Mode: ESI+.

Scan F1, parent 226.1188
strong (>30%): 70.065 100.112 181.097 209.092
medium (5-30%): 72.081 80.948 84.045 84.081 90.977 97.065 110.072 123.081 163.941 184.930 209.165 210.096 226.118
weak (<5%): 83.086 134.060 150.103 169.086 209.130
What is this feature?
Likely formula C10H15N3O3 ([M+H]+, ion C10H16N3O3+). Confidence 0.88. RT 28 s.
Annotated peaks: 70.065 = C4H8N+; 72.081 = C4H10N+; 83.086 = C6H11+; 84.045 = C4H6NO+; 84.081 = C5H10N+; 97.065 = C6H9O+; 100.112 = C6H14N+; 110.072 = C5H8N3+; 123.081 = C8H11O+; 134.060 = C8H8NO+ loss of C2H8N2O2; 150.103 = C8H12N3+ loss of C2H4O3; 169.086 = C9H13O3+ loss of CH3N3; 181.097 = C9H13N2O2+ loss of CH3NO; 209.092 = C10H13N2O3+ loss of NH3; 226.118 = precursor

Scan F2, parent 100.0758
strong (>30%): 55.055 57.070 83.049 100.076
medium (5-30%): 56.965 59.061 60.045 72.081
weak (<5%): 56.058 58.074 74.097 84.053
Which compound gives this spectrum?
Composition C5H10NO+; not identified further. Confidence 1.00. RT 190 s.
Annotated peaks: 55.055 = C4H7+ loss of CH3NO; 57.070 = C4H9+ loss of HNCO; 60.045 = C2H6NO+ loss of C3H4; 72.081 = C4H10N+ loss of CO; 83.049 = C5H7O+ loss of NH3; 100.076 = precursor

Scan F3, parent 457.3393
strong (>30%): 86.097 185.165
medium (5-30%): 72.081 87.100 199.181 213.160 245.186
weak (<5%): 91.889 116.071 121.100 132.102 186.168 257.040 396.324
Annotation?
Likely formula C23H44N4O5 ([M+H]+, ion C23H45N4O5+). Confidence 0.98. RT 194 s.
Annotated peaks: 72.081 = C4H10N+; 86.097 = C5H12N+; 116.071 = C5H10NO2+; 185.165 = C10H21N2O+; 199.181 = C11H23N2O+; 213.160 = C11H21N2O2+; 245.186 = C12H25N2O3+

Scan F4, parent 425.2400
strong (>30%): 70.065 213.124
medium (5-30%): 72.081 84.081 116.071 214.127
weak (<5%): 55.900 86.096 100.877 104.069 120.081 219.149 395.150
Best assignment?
Composition C20H33N4O6+; not identified further. Confidence 0.99. RT 133 s.
Annotated peaks: 70.065 = C4H8N+; 72.081 = C4H10N+; 84.081 = C5H10N+; 86.096 = C5H12N+; 116.071 = C5H10NO2+; 213.124 = C10H17N2O3+

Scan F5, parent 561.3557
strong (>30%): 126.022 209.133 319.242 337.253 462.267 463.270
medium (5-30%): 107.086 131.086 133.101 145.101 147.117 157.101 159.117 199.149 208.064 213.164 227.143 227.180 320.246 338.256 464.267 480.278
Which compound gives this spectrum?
Level 3: related to the [M+NH4]+ ion of Taurocholic acid, CC(CCC(=O)NCCS(=O)(=O)O)C1CCC2C3C(O)CC4CC(O)CCC4(C)C3CC(O)C12C, with +C2H4 (+28.0313 Da). 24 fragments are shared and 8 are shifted. Formula C28H49NO7S, [M+NH4]+. Treat the relationship as a lead only. RT 219 s.
Annotated peaks: 107.086 = C8H11+; 126.022 = C2H8NO3S+; 131.086 = C10H11+; 133.101 = C10H13+; 145.101 = C11H13+; 147.117 = C11H15+; 157.101 = C12H13+; 159.117 = C12H15+; 199.149 = C15H19+; 208.064 = C7H14NO4S+; 213.164 = C16H21+; 227.143 = C16H19O+; 227.180 = C17H23+; 319.242 = C16H35N2O2S+; 337.253 = C16H37N2O3S+; 462.267 = C26H40NO4S+ loss of C2H13NO3; 480.278 = C26H42NO5S+ loss of C2H11NO2

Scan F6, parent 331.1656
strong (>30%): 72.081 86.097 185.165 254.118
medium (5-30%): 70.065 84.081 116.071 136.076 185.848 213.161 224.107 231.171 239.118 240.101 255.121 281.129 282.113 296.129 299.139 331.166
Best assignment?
Level 4: C18H22N2O4 | [M+H]+. RT 141 s.
Annotated peaks: 70.065 = C4H8N+; 72.081 = C4H10N+; 84.081 = C5H10N+; 86.097 = C5H12N+; 116.071 = C5H10NO2+; 136.076 = C8H10NO+; 224.107 = C15H14NO+; 239.118 = C15H15N2O+ loss of C3H8O3; 240.101 = C15H14NO2+ loss of C3H9NO2; 254.118 = C16H16NO2+ loss of C2H7NO2; 281.129 = C17H17N2O2+ loss of CH6O2; 282.113 = C17H16NO3+ loss of CH7NO; 296.129 = C18H18NO3+ loss of H2O + NH3; 299.139 = C17H19N2O3+ loss of CH4O; 331.166 = precursor

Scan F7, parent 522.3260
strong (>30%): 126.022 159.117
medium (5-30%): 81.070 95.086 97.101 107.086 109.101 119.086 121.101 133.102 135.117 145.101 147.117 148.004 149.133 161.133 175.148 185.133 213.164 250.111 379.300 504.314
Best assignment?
Composition C29H48NO5S+; not identified further. Confidence 0.97. RT 232 s.
Annotated peaks: 81.070 = C6H9+; 95.086 = C7H11+; 97.101 = C7H13+; 107.086 = C8H11+; 109.101 = C8H13+; 119.086 = C9H11+; 121.101 = C9H13+; 126.022 = C2H8NO3S+; 133.102 = C10H13+; 135.117 = C10H15+; 145.101 = C11H13+; 147.117 = C11H15+; 149.133 = C11H17+; 159.117 = C12H15+; 161.133 = C12H17+; 175.148 = C13H19+; 185.133 = C14H17+; 213.164 = C16H21+; 250.111 = C10H20NO4S+; 379.300 = C27H39O+; 504.314 = C29H46NO4S+ loss of H2O

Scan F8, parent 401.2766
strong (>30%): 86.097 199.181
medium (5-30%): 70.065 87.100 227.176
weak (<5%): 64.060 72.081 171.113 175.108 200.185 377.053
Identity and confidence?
Likely formula C19H36N4O5 ([M+H]+, ion C19H37N4O5+). Confidence 0.98. RT 155 s.
Annotated peaks: 70.065 = C4H8N+; 72.081 = C4H10N+; 86.097 = C5H12N+; 171.113 = C8H15N2O2+; 175.108 = C7H15N2O3+; 199.181 = C11H23N2O+; 227.176 = C12H23N2O2+

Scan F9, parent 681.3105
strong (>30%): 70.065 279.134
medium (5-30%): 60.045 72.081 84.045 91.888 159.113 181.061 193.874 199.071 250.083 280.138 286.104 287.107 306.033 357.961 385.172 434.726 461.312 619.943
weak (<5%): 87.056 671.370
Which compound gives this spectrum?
Likely formula C30H44N6O12 ([M+H]+, ion C30H45N6O12+). Confidence 0.94. RT 141 s.
Annotated peaks: 60.045 = C2H6NO+; 70.065 = C4H8N+; 72.081 = C4H10N+; 84.045 = C4H6NO+; 87.056 = C3H7N2O+; 159.113 = C7H15N2O2+; 181.061 = C8H9N2O3+; 199.071 = C8H11N2O4+; 250.083 = C11H12N3O4+; 279.134 = C14H19N2O4+; 286.104 = C11H16N3O6+
Candidates for C30H44N6O12 [M+H]+, with the chance of each: CC(C)C(NC(=O)C(CO)NC(=O)C(CO)NC(=O)C(N)CCC(=O)O)C(=O)N1CCCC1C(=O)NC(Cc1ccc(O)cc1)C(=O)O (in silico) (19%); none of these (81%)

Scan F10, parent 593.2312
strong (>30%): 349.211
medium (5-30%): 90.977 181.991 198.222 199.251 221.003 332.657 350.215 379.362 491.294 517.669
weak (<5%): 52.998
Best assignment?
Formula C33H34F2N2O4S ([M+H]+), rings plus double bonds: 17. No structure assigned. RT 328 s.
Annotated peaks: 181.991 = C7H4NO3S+

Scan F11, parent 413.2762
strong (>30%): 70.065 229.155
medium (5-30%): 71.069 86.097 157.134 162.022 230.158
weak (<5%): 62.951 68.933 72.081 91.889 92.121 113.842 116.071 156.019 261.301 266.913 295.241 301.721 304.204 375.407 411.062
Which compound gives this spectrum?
Likely formula C20H36N4O5 ([M+H]+, ion C20H37N4O5+). Likely class: Polypeptides. Confidence 0.95. RT 166 s.
Annotated peaks: 70.065 = C4H8N+; 72.081 = C4H10N+; 86.097 = C5H12N+; 116.071 = C5H10NO2+; 157.134 = C8H17N2O+; 229.155 = C11H21N2O3+

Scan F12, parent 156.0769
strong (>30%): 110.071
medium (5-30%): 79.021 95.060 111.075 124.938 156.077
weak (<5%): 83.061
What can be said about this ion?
Composition C6H10N3O2+; not identified further. May be an in-source fragment. Confidence 1.00. RT 15 s.
Annotated peaks: 95.060 = C5H7N2+ loss of CH3NO2; 110.071 = C5H8N3+ loss of CH2O2; 156.077 = precursor

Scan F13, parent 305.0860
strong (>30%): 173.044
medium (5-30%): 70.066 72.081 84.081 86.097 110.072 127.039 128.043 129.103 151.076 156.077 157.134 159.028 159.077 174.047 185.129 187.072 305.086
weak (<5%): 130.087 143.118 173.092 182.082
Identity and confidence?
Likely formula C11H14N4O5 ([M+Na]+, ion C11H14N4NaO5+). Confidence 0.91. RT 29 s.
Annotated peaks: 70.066 = C4H8N+; 72.081 = C4H10N+; 84.081 = C5H10N+; 86.097 = C5H12N+; 110.072 = C5H8N3+; 127.039 = C6H7O3+; 130.087 = C6H12NO2+; 151.076 = C9H11O2+; 156.077 = C6H10N3O2+; 159.028 = C5H4N4NaO+; 159.077 = C6H11N2O3+; 173.044 = C6H6N4NaO+; 173.092 = C7H13N2O3+; 182.082 = C9H12NO3+; 187.072 = C7H11N2O4+; 305.086 = precursor
Candidates for C11H14N4O5 [M+Na]+, with the chance of each: 1-Methylinosine, Cn1cnc2c(ncn2C2OC(CO)C(O)C2O)c1=O (8%); 6-O-methylinosine, COc1ncnc2c1ncn2C1OC(CO)C(O)C1O (6%); none of these (86%)

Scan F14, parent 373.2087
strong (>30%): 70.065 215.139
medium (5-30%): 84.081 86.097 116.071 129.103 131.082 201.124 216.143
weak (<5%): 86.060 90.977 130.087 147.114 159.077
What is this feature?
Likely formula C16H28N4O6 ([M+H]+, ion C16H29N4O6+). Confidence 0.97. RT 37 s.
Annotated peaks: 70.065 = C4H8N+; 84.081 = C5H10N+; 86.097 = C5H12N+; 116.071 = C5H10NO2+; 129.103 = C6H13N2O+; 130.087 = C6H12NO2+; 131.082 = C5H11N2O2+; 201.124 = C9H17N2O3+; 215.139 = C10H19N2O3+
Candidates for C16H28N4O6 [M+H]+, with the chance of each: CC(NC(=O)C(N)CO)C(=O)N1CCCC1C(=O)NC(C(=O)O)C(C)C (in silico) (6%); CC(N)C(=O)NC(CO)C(=O)N1CCCC1C(=O)NC(C(=O)O)C(C)C (in silico) (6%); none of these (88%)

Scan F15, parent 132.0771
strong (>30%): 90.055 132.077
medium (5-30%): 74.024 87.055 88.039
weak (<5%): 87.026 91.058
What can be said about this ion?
Composition C4H10N3O2+; not identified further. Confidence 1.00. RT 16 s.
Annotated peaks: 74.024 = C2H4NO2+ loss of C2H6N2; 87.055 = C3H7N2O+ loss of CH3NO; 88.039 = C3H6NO2+ loss of CH4N2; 90.055 = C3H8NO2+ loss of CH2N2; 132.077 = precursor

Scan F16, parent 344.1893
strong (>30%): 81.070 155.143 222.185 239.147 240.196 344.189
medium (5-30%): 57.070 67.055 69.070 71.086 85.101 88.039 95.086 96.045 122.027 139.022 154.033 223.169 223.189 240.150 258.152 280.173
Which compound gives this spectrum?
Likely formula C17H29NO4S ([M+H]+, ion C17H30NO4S+). Confidence 0.77. RT 246 s.
Annotated peaks: 57.070 = C4H9+; 67.055 = C5H7+; 69.070 = C5H9+; 71.086 = C5H11+; 81.070 = C6H9+; 85.101 = C6H13+; 88.039 = C3H6NO2+; 95.086 = C7H11+; 96.045 = C5H6NO+; 122.027 = C3H8NO2S+; 139.022 = C7H7OS+; 154.033 = C7H8NOS+; 155.143 = C10H19O+; 222.185 = C14H24NO+; 223.169 = C14H23O2+; 239.147 = C14H23OS+; 240.196 = C14H26NO2+; 258.152 = C13H24NO2S+ loss of C4H6O2; 280.173 = C16H26NOS+ loss of CH2O2 + H2O; 344.189 = precursor

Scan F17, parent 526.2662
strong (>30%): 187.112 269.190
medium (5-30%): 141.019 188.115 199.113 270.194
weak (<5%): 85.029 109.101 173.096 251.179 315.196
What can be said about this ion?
No annotation. RT 208 s.

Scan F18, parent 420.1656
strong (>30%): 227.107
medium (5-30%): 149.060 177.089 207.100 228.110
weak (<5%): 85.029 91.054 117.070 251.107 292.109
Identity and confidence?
Likely formula C21H22O8 ([M+NH4]+, ion C21H26NO8+). Confidence 0.96. RT 227 s.
Annotated peaks: 85.029 = C4H5O2+; 117.070 = C9H9+; 149.060 = C9H9O2+; 227.107 = C15H15O2+; 251.107 = C17H15O2+

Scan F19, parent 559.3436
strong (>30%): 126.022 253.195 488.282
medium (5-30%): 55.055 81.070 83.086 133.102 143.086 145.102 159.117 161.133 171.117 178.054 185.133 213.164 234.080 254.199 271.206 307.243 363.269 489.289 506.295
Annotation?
Likely formula C28H47NO7S ([M+NH4]+, ion C28H51N2O7S+). Confidence 0.79. RT 235 s.
Annotated peaks: 55.055 = C4H7+; 81.070 = C6H9+; 83.086 = C6H11+; 126.022 = C2H8NO3S+; 133.102 = C10H13+; 143.086 = C11H11+; 145.102 = C11H13+; 159.117 = C12H15+; 161.133 = C12H17+; 171.117 = C13H15+; 178.054 = C6H12NO3S+; 185.133 = C14H17+; 213.164 = C16H21+; 234.080 = C9H16NO4S+; 253.195 = C19H25+; 271.206 = C19H27O+; 488.282 = C28H42NO4S+ loss of H9NO3; 506.295 = C28H44NO5S+ loss of 2 H2O + NH3
Candidates for C28H47NO7S [M+NH4]+, with the chance of each: CC(C=CC(C)C1CCC2C3C(O)CC4CC(O)CCC4(C)C3CC(O)C12C)C(=O)NCCS(=O)(=O)O (in silico) (17%); none of these (83%)

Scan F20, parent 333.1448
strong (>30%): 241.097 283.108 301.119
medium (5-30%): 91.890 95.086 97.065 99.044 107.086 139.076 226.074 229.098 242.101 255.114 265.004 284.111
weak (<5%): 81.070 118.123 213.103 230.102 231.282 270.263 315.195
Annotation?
Likely formula C17H20N2O5 ([M+H]+, ion C17H21N2O5+). Confidence 0.94. RT 195 s.
Annotated peaks: 81.070 = C6H9+; 95.086 = C7H11+; 97.065 = C6H9O+; 99.044 = C5H7O2+; 107.086 = C8H11+; 139.076 = C8H11O2+; 213.103 = C13H13N2O+; 226.074 = C13H10N2O2+•; 229.098 = C13H13N2O2+; 241.097 = C14H13N2O2+ loss of C3H8O3; 255.114 = C15H15N2O2+ loss of C2H6O3; 283.108 = C16H15N2O3+ loss of CH6O2; 301.119 = C16H17N2O4+ loss of CH4O

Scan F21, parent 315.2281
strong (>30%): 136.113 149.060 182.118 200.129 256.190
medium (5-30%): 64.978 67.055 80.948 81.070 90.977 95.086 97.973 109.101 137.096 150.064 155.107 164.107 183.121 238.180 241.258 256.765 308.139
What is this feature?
Composition C16H31N2O4+; not identified further. Confidence 1.00. RT 304 s.
Annotated peaks: 67.055 = C5H7+; 81.070 = C6H9+; 95.086 = C7H11+; 109.101 = C8H13+; 136.113 = C9H14N+; 137.096 = C9H13O+; 149.060 = C9H9O2+; 155.107 = C9H15O2+; 164.107 = C10H14NO+; 182.118 = C10H16NO2+; 200.129 = C10H18NO3+; 238.180 = C14H24NO2+ loss of C2H7NO2; 256.190 = C14H26NO3+ loss of C2H5NO

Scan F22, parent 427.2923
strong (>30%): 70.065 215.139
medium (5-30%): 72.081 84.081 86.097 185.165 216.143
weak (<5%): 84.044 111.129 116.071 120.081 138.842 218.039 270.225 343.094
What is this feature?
Likely formula C21H38N4O5 ([M+H]+, ion C21H39N4O5+). Confidence 0.97. RT 151 s.
Annotated peaks: 70.065 = C4H8N+; 72.081 = C4H10N+; 84.081 = C5H10N+; 86.097 = C5H12N+; 116.071 = C5H10NO2+; 185.165 = C10H21N2O+; 215.139 = C10H19N2O3+
Candidates for C21H38N4O5 [M+H]+, with the chance of each: CC(C)CC(NC(=O)C(N)C(C)C)C(=O)N1CCCC1C(=O)NC(C(=O)O)C(C)C (15%); CCC(C)C(NC(=O)C(N)C(C)C)C(=O)N1CCCC1C(=O)NC(C(=O)O)C(C)C (in silico) (7%); none of these (78%)

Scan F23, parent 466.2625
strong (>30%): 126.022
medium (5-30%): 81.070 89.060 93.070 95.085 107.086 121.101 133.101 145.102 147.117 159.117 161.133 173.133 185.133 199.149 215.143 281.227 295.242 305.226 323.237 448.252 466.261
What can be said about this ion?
Composition C25H40NO5S+; not identified further. Confidence 0.99. RT 184 s.
Annotated peaks: 81.070 = C6H9+; 93.070 = C7H9+; 95.085 = C7H11+; 107.086 = C8H11+; 121.101 = C9H13+; 126.022 = C2H8NO3S+; 133.101 = C10H13+; 145.102 = C11H13+; 147.117 = C11H15+; 159.117 = C12H15+; 161.133 = C12H17+; 173.133 = C13H17+; 185.133 = C14H17+; 199.149 = C15H19+; 215.143 = C15H19O+; 281.227 = C21H29+; 295.242 = C22H31+; 305.226 = C23H29+; 323.237 = C23H31O+; 448.252 = C25H38NO4S+ loss of H2O; 466.261 = precursor

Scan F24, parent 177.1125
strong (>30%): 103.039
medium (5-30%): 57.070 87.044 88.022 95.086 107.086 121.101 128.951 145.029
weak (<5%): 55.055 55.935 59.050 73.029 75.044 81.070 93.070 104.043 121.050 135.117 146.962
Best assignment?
Likely formula C8H16O4 ([M+H]+, ion C8H17O4+). Confidence 0.92. RT 179 s.
Annotated peaks: 57.070 = C4H9+; 73.029 = C3H5O2+; 75.044 = C3H7O2+; 87.044 = C4H7O2+ loss of C4H10O2; 95.086 = C7H11+ loss of CH6O4; 103.039 = C4H7O3+ loss of C4H10O
Candidates for C8H16O4 [M+H]+, with the chance of each: (2-butoxyethoxy)acetic acid, CCCCOCCOCC(=O)O (10%); butyl 2-(2-hydroxyethoxy)acetate, CCCCOC(=O)COCCO (10%); none of these (80%)

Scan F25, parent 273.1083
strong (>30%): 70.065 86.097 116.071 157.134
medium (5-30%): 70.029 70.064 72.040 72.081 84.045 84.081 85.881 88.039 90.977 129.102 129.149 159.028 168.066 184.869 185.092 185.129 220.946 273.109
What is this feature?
Likely formula C11H16N2O6 ([M+H]+, ion C11H17N2O6+). Confidence 0.95. RT 36 s.
Annotated peaks: 70.029 = C3H4NO+; 70.065 = C4H8N+; 72.081 = C4H10N+; 84.045 = C4H6NO+; 84.081 = C5H10N+; 86.097 = C5H12N+; 88.039 = C3H6NO2+; 116.071 = C5H10NO2+; 129.102 = C6H13N2O+; 157.134 = C8H17N2O+; 168.066 = C8H10NO3+; 185.092 = C8H13N2O3+ loss of C3H4O3; 185.129 = C9H17N2O2+ loss of C2O4; 273.109 = precursor
Candidates for C11H16N2O6 [M+H]+, with the chance of each: CC(=O)NC(CC(=O)O)C(=O)N1CCCC1C(=O)O (in silico) (20%); none of these (80%)

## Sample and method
Sample origin: Mus musculus
Instrument: Q Exactive
Treatment: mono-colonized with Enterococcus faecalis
Material: feces
Project: Mono-Colonized GF Reporter Mice
Tags: Germ-free, Mouse
